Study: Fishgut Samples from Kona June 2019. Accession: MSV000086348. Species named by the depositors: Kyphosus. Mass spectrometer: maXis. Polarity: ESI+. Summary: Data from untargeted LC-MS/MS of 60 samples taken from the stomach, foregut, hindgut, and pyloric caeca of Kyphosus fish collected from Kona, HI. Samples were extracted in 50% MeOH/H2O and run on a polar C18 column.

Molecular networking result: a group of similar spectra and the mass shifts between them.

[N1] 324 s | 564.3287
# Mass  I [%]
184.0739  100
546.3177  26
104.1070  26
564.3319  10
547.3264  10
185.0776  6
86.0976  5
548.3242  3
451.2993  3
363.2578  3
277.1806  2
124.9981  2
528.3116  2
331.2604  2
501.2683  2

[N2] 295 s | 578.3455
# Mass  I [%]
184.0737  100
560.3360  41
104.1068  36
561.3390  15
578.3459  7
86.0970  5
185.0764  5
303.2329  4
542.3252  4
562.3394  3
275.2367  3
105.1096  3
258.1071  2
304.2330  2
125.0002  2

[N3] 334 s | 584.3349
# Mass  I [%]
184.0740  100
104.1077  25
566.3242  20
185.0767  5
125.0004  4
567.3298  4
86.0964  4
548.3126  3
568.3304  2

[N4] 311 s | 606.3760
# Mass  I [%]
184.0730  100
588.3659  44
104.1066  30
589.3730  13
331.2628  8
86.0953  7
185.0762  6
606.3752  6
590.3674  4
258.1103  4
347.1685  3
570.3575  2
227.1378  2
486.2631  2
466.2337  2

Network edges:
N4 vs N3: delta m/z 22.0411, +H6O
N4 vs N2: delta m/z 28.0305, +C2H4
N2 vs N1: delta m/z 14.0168, +CH2

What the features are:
N3: Likely formula C30H50NO8P ([M+H]+, ion C30H51NO8P+). Likely class: Glycerophospholipids.
N4: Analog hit: LPC 18:3 | [M+H]+ | delta +88.0524 | +C4H8O2. Formula C30H56NO9P, [M+H]+. The formula is firmer than the structure.
N2: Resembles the [M+H]+ spectrum of LPC 18:2 (m/z 520.3398); the precursor differs by +C2H2O2. That gives C28H52NO9P ([M+H]+).
N1: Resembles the [M+H]+ spectrum of LPC 18:2 (m/z 520.3398); the precursor differs by +CO2. That gives C27H50NO9P ([M+H]+). Probably a carboxyl group added; the site is not known.
